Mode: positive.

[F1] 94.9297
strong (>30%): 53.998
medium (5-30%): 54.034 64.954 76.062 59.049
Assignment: Unassigned. RT = 1306 s CE 35.

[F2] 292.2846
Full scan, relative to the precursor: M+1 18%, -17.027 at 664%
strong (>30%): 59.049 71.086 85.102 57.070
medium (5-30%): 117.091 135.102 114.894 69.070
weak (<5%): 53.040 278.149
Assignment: Likely formula C16H34O3 ([M+NH4]+, ion C16H38NO3+). RT = 1306 s CE 35.
Annotated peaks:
53.040: C4H5+
57.070: C4H9+
59.049: C3H7O+
69.070: C5H9+
71.086: C5H11+
85.102: C6H13+
117.091: C6H13O2+
135.102: C6H15O3+

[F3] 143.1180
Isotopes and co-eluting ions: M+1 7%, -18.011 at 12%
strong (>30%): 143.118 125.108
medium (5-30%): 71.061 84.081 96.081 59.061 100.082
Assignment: The ion is C7H15N2O+. RT = 1307 s CE 35.
Annotated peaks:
59.061: C2H7N2+ (C5H8O lost)
71.061: C3H7N2+ (C4H8O lost)
84.081: C5H10N+ (C2H5NO lost)
96.081: C6H10N+ (CH5NO lost)
125.108: C7H13N2+ (H2O lost)
143.118: C7H15N2O+ (precursor)

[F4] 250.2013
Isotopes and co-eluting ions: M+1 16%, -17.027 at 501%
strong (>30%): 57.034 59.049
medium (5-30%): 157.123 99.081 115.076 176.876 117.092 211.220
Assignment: Ion formula probably C12H28NO4+. RT = 1307 s CE 35.
Annotated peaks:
57.034: C3H5O+
59.049: C3H7O+
99.081: C6H11O+
115.076: C6H11O2+
117.092: C6H13O2+
157.123: C9H17O2+ (C3H11NO2 lost)

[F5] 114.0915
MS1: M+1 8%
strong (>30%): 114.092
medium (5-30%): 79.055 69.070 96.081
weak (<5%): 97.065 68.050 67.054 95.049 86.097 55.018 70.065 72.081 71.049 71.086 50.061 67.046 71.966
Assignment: The ion is C6H12NO+. RT = 1308 s CE 35.
Annotated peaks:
55.018: C3H3O+ (C3H9N lost)
67.054: C5H7+ (CH5NO lost)
68.050: C4H6N+ (C2H6O lost)
69.070: C5H9+ (CH3NO lost)
70.065: C4H8N+ (C2H4O lost)
71.049: C4H7O+ (C2H5N lost)
71.086: C5H11+ (HNCO lost)
72.081: C4H10N+ (C2H2O lost)
79.055: C6H7+ (H2O + NH3 lost)
86.097: C5H12N+ (CO lost)
96.081: C6H10N+ (H2O lost)
97.065: C6H9O+ (NH3 lost)
114.092: C6H12NO+ (precursor)

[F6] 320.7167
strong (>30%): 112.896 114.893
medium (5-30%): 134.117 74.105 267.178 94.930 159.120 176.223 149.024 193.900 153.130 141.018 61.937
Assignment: Unassigned. RT = 1309 s CE 35.

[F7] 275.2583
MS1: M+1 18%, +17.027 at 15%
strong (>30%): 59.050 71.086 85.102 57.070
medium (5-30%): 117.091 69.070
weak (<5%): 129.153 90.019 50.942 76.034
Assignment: Likely formula C16H34O3 ([M+H]+, ion C16H35O3+). RT = 1310 s CE 35.
Annotated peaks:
57.070: C4H9+
59.050: C3H7O+
69.070: C5H9+
71.086: C5H11+
85.102: C6H13+
117.091: C6H13O2+
Candidates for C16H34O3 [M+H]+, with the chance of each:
1-(1-decoxypropan-2-yloxy)propan-2-ol, CCCCCCCCCCOCC(C)OCC(C)O (0.11)
CC(C)CCCC(C)CCOCC(C)OCC(C)O (in silico) (0.08)
none of these (0.81)

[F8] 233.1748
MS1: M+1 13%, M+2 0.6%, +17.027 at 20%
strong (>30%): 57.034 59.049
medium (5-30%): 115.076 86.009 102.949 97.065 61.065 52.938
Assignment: The ion is C12H25O4+. RT = 1310 s CE 35.
Annotated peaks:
57.034: C3H5O+
59.049: C3H7O+
61.065: C3H9O+
97.065: C6H9O+
115.076: C6H11O2+

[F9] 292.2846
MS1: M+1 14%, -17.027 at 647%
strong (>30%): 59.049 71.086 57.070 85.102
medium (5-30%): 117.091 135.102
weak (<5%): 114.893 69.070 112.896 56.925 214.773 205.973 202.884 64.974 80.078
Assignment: Likely formula C16H34O3 ([M+NH4]+, ion C16H38NO3+). RT = 1311 s CE 35.
Annotated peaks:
57.070: C4H9+
59.049: C3H7O+
69.070: C5H9+
71.086: C5H11+
85.102: C6H13+
117.091: C6H13O2+
135.102: C6H15O3+

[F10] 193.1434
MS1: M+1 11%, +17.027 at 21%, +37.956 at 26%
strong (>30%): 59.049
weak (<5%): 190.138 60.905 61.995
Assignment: The ion is C9H21O4+. RT = 1311 s CE 35.
Annotated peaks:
59.049: C3H7O+

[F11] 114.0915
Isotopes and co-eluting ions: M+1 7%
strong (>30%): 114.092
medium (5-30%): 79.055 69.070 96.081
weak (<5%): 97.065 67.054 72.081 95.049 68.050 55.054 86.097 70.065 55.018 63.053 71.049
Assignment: The ion is C6H12NO+. RT = 1312 s CE 35.
Annotated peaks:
55.018: C3H3O+ (C3H9N lost)
55.054: C4H7+ (C2H5NO lost)
67.054: C5H7+ (CH5NO lost)
68.050: C4H6N+ (C2H6O lost)
69.070: C5H9+ (CH3NO lost)
70.065: C4H8N+ (C2H4O lost)
71.049: C4H7O+ (C2H5N lost)
72.081: C4H10N+ (C2H2O lost)
79.055: C6H7+ (H2O + NH3 lost)
86.097: C5H12N+ (CO lost)
96.081: C6H10N+ (H2O lost)
97.065: C6H9O+ (NH3 lost)
114.092: C6H12NO+ (precursor)

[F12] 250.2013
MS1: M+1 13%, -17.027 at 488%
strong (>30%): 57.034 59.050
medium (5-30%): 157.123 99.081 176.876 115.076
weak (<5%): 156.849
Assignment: Ion formula probably C12H28NO4+. RT = 1313 s CE 35.
Annotated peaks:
57.034: C3H5O+
59.050: C3H7O+
99.081: C6H11O+
115.076: C6H11O2+
157.123: C9H17O2+ (C3H11NO2 lost)

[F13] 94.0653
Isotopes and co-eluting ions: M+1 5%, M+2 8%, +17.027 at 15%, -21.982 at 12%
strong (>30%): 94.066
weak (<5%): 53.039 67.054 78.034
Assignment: The ion is C6H8N+. Likely class: Pyridines and derivatives. RT = 1315 s CE 35.
Annotated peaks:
53.039: C4H5+ (C2H3N lost)
67.054: C5H7+ (HCN lost)
78.034: C5H4N+ (CH4 lost)
94.066: C6H8N+ (precursor)

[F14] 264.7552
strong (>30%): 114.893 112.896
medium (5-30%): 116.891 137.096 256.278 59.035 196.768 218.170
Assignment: No confident match or formula. RT = 1315 s CE 35.

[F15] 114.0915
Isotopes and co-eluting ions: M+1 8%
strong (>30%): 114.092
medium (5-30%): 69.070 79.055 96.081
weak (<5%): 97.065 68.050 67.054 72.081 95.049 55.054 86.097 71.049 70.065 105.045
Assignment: The ion is C6H12NO+. RT = 1315 s CE 35.
Annotated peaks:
55.054: C4H7+ (C2H5NO lost)
67.054: C5H7+ (CH5NO lost)
68.050: C4H6N+ (C2H6O lost)
69.070: C5H9+ (CH3NO lost)
70.065: C4H8N+ (C2H4O lost)
71.049: C4H7O+ (C2H5N lost)
72.081: C4H10N+ (C2H2O lost)
79.055: C6H7+ (H2O + NH3 lost)
86.097: C5H12N+ (CO lost)
96.081: C6H10N+ (H2O lost)
97.065: C6H9O+ (NH3 lost)
114.092: C6H12NO+ (precursor)

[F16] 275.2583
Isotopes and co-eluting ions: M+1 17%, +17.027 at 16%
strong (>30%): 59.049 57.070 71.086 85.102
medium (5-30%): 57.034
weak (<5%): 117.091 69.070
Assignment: Likely formula C16H34O3 ([M+H]+, ion C16H35O3+). RT = 1315 s CE 35.
Annotated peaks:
57.034: C3H5O+
57.070: C4H9+
59.049: C3H7O+
71.086: C5H11+
85.102: C6H13+
117.091: C6H13O2+
Candidates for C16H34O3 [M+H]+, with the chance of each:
1-(1-decoxypropan-2-yloxy)propan-2-ol, CCCCCCCCCCOCC(C)OCC(C)O (0.11)
CC(C)CCCC(C)CCOCC(C)OCC(C)O (in silico) (0.08)
none of these (0.81)

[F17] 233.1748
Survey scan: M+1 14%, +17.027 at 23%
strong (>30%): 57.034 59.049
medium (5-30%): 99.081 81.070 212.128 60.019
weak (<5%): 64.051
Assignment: The ion is C12H25O4+. RT = 1316 s CE 35.
Annotated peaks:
57.034: C3H5O+
59.049: C3H7O+
81.070: C6H9+
99.081: C6H11O+
Candidates, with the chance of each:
C=CCOCC(C)OCC(C)OCC(C)O as [M+H]+ (0.05)
Tetrapropylene glycol, CC(O)COC(C)COC(C)COC(C)CO as [M+H-H2O]+ (0.05)
none of these (0.90)

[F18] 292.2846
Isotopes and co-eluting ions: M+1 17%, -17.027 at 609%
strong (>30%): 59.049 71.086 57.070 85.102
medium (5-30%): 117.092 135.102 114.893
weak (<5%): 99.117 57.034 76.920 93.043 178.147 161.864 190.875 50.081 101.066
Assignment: Likely formula C16H34O3 ([M+NH4]+, ion C16H38NO3+). RT = 1316 s CE 35.
Annotated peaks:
57.070: C4H9+
59.049: C3H7O+
71.086: C5H11+
85.102: C6H13+
117.092: C6H13O2+
135.102: C6H15O3+

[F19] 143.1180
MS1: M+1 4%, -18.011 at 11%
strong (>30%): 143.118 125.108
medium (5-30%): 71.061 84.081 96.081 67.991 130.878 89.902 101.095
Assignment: The ion is C7H15N2O+. RT = 1317 s CE 35.
Annotated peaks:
71.061: C3H7N2+ (C4H8O lost)
84.081: C5H10N+ (C2H5NO lost)
96.081: C6H10N+ (CH5NO lost)
125.108: C7H13N2+ (H2O lost)
143.118: C7H15N2O+ (precursor)

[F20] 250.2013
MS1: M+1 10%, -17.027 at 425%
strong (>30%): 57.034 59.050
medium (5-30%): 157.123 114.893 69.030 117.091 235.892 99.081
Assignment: Ion formula probably C12H28NO4+. RT = 1318 s CE 35.
Annotated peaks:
57.034: C3H5O+
59.050: C3H7O+
99.081: C6H11O+
117.091: C6H13O2+
157.123: C9H17O2+ (C3H11NO2 lost)

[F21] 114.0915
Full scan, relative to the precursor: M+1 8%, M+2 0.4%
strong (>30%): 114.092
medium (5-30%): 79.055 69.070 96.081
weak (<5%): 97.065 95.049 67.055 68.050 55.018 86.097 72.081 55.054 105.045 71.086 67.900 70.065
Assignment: The ion is C6H12NO+. RT = 1319 s CE 35.
Annotated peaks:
55.018: C3H3O+ (C3H9N lost)
55.054: C4H7+ (C2H5NO lost)
67.055: C5H7+ (CH5NO lost)
68.050: C4H6N+ (C2H6O lost)
69.070: C5H9+ (CH3NO lost)
70.065: C4H8N+ (C2H4O lost)
71.086: C5H11+ (HNCO lost)
72.081: C4H10N+ (C2H2O lost)
79.055: C6H7+ (H2O + NH3 lost)
86.097: C5H12N+ (CO lost)
96.081: C6H10N+ (H2O lost)
97.065: C6H9O+ (NH3 lost)
114.092: C6H12NO+ (precursor)

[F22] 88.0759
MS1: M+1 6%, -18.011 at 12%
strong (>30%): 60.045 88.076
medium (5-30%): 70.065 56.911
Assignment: Likely formula C4H9NO ([M+H]+, ion C4H10NO+). RT = 1319 s CE 35.
Annotated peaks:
60.045: C2H6NO+ (C2H4 lost)
70.065: C4H8N+ (H2O lost)
88.076: C4H10NO+ (precursor)
Candidates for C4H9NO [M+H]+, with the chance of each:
N-ethylacetamide, CCNC(C)=O (0.41)
none of these (0.59)

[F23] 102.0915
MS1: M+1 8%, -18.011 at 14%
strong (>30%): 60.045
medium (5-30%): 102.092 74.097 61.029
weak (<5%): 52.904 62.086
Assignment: The ion is C5H12NO+. RT = 1320 s CE 35.
Annotated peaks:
60.045: C2H6NO+ (C3H6 lost)
74.097: C4H12N+ (CO lost)
102.092: C5H12NO+ (precursor)

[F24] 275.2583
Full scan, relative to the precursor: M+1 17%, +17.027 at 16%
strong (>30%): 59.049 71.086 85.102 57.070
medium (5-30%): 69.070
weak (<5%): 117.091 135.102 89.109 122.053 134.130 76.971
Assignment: Likely formula C16H34O3 ([M+H]+, ion C16H35O3+). RT = 1320 s CE 35.
Annotated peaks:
57.070: C4H9+
59.049: C3H7O+
69.070: C5H9+
71.086: C5H11+
85.102: C6H13+
117.091: C6H13O2+
Candidates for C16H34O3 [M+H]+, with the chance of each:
1-(1-decoxypropan-2-yloxy)propan-2-ol, CCCCCCCCCCOCC(C)OCC(C)O (0.11)
CC(C)CCCC(C)CCOCC(C)OCC(C)O (in silico) (0.08)
none of these (0.81)

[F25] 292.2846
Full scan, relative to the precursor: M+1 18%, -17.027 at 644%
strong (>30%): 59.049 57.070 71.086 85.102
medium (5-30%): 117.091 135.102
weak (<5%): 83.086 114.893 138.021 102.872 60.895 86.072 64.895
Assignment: Likely formula C16H34O3 ([M+NH4]+, ion C16H38NO3+). RT = 1322 s CE 35.
Annotated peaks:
57.070: C4H9+
59.049: C3H7O+
71.086: C5H11+
83.086: C6H11+
85.102: C6H13+
117.091: C6H13O2+
135.102: C6H15O3+

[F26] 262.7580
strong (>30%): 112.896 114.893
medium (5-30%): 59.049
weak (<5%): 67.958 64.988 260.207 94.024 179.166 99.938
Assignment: No annotation. RT = 1322 s CE 35.

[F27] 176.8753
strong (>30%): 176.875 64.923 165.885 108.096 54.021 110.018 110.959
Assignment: Unknown. RT = 1322 s CE 35.

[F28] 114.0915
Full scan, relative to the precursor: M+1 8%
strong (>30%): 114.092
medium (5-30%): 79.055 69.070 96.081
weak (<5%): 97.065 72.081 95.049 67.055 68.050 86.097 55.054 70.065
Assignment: The ion is C6H12NO+. RT = 1322 s CE 35.
Annotated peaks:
55.054: C4H7+ (C2H5NO lost)
67.055: C5H7+ (CH5NO lost)
68.050: C4H6N+ (C2H6O lost)
69.070: C5H9+ (CH3NO lost)
70.065: C4H8N+ (C2H4O lost)
72.081: C4H10N+ (C2H2O lost)
79.055: C6H7+ (H2O + NH3 lost)
86.097: C5H12N+ (CO lost)
96.081: C6H10N+ (H2O lost)
97.065: C6H9O+ (NH3 lost)
114.092: C6H12NO+ (precursor)

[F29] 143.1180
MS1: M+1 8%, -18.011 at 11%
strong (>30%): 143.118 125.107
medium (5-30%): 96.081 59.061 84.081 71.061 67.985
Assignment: The ion is C7H15N2O+. RT = 1323 s CE 35.
Annotated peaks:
59.061: C2H7N2+ (C5H8O lost)
71.061: C3H7N2+ (C4H8O lost)
84.081: C5H10N+ (C2H5NO lost)
96.081: C6H10N+ (CH5NO lost)
125.107: C7H13N2+ (H2O lost)
143.118: C7H15N2O+ (precursor)

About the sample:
Organism or sample type: Vibrio cholerae
Instrument: Thermo Fusion Orbitrap
Strain: N16961 background
Method: hilic pos
Material: bacterial cells
Genotype: wild type
Run details: sample source: Bacterial origin
Project: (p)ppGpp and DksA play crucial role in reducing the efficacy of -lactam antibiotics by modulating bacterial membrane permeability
